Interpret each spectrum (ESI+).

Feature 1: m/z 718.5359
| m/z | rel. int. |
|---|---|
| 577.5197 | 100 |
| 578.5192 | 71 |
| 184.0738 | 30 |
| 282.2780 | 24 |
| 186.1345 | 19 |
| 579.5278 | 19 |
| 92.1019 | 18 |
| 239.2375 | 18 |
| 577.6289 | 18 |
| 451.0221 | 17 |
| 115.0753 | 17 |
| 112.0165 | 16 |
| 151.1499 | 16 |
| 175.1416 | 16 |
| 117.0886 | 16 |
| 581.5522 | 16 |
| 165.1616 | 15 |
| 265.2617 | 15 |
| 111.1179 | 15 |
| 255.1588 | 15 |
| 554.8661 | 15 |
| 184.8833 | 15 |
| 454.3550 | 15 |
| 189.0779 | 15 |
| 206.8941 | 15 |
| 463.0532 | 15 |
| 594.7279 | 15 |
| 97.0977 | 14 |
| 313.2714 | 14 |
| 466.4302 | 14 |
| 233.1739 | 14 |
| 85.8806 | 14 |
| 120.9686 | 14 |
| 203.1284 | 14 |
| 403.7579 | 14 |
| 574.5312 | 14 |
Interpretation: Assigned ions: 577.5197 C37H69O4+, 282.2780 C18H36NO+. Composition C39H77NO8P+; not identified further. Class: Glycerophospholipids. RT = 9.5 min

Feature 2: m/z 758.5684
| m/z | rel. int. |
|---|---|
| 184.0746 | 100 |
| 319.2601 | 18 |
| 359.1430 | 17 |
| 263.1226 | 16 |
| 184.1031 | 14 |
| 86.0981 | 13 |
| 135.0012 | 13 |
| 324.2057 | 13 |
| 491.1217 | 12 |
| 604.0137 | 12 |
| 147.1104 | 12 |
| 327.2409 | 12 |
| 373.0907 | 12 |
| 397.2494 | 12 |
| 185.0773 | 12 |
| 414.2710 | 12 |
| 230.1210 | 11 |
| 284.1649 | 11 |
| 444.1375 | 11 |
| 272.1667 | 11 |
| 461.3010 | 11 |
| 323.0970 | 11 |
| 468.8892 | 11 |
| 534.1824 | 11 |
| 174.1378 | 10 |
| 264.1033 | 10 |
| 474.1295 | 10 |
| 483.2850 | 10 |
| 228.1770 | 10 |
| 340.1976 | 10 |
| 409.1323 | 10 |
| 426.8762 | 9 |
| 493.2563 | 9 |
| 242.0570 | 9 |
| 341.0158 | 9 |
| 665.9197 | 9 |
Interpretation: Fragments are those of a phosphatidylcholine. Mass fits PC 34:2, C42H80NO8P, as [M+H]+. RT = 7.8 min

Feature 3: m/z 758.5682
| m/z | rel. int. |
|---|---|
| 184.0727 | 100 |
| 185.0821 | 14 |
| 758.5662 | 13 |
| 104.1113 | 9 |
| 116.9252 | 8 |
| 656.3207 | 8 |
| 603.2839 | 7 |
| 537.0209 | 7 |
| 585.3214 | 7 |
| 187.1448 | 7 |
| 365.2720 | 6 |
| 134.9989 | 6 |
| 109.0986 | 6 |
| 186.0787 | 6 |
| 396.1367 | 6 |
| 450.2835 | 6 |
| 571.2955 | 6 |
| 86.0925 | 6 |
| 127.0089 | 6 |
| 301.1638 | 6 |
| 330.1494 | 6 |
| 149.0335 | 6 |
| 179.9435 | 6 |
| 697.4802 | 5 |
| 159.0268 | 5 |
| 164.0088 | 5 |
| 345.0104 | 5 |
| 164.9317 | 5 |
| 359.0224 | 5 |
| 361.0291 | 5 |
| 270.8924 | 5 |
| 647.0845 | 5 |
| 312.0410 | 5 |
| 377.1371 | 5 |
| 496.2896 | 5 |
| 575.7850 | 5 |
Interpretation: phosphatidylcholine; PC 34:2; C42H80NO8P; [M+H]+. RT = 8.1 min

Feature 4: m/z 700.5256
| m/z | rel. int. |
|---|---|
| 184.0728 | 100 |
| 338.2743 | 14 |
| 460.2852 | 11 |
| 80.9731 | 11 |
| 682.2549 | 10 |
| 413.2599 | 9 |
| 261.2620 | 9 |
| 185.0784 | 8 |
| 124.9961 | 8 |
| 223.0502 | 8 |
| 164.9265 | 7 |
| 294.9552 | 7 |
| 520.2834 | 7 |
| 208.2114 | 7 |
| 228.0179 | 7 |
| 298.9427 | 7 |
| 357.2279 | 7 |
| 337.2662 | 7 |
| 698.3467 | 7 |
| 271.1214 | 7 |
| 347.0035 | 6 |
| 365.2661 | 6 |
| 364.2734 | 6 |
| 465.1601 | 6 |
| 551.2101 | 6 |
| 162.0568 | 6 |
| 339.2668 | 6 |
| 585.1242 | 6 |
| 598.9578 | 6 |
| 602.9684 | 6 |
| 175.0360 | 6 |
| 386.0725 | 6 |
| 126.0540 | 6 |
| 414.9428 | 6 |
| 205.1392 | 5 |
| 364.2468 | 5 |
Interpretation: Tentative composition C39H75NO7P+. Class: Glycerophospholipids. RT = 8.3 min

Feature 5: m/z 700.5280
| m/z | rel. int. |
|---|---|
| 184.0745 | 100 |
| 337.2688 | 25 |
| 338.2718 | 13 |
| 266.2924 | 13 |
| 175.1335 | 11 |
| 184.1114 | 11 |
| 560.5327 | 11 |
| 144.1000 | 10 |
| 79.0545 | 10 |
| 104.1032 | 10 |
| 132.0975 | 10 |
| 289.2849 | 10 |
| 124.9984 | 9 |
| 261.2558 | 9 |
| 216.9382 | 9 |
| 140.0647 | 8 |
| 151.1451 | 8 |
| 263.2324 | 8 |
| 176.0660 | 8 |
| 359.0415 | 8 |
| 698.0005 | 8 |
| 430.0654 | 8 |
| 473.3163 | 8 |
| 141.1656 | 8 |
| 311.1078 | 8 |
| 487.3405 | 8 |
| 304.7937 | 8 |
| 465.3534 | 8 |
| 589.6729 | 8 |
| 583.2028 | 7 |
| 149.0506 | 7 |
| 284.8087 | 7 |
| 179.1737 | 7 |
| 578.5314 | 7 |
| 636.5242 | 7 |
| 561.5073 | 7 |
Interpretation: Tentative composition C39H75NO7P+. Class: Glycerophospholipids. RT = 9.1 min

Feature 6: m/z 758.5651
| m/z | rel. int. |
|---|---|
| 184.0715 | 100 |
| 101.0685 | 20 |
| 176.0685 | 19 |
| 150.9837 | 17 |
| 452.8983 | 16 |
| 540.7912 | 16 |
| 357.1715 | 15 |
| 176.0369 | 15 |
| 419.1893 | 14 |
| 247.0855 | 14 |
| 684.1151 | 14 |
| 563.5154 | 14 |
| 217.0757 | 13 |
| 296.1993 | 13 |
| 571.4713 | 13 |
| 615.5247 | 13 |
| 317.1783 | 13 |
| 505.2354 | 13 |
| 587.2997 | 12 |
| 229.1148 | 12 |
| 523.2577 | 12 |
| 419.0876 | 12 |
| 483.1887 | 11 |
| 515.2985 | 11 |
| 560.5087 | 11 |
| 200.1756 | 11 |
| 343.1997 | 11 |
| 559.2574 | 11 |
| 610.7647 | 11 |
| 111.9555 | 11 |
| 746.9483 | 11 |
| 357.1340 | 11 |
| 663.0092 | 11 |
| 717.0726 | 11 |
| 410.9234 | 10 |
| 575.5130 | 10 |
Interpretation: Level 3: PC 34:2 | C42H80NO8P | [M+H]+. RT = 7.4 min

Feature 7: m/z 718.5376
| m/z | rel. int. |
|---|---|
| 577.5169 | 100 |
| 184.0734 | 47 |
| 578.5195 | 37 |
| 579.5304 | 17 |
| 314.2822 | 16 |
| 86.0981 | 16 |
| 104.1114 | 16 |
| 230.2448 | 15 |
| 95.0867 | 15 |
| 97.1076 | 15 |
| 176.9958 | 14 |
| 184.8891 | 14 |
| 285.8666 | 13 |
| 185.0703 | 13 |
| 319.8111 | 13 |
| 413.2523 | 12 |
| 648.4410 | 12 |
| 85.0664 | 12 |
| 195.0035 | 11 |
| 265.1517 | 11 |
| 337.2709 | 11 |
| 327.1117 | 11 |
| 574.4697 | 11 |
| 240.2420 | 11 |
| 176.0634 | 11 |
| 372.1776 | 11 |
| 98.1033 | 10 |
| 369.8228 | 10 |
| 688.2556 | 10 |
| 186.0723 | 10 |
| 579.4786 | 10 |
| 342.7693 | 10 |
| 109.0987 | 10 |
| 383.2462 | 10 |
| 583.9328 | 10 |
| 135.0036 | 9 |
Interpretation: Composition C39H77NO8P+; not identified further. Class: Glycerophospholipids. RT = 9.1 min

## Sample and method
Instrument: maXis
Sample metadata: run type: blank
Title: CF Strains Todd Hewitt Agar
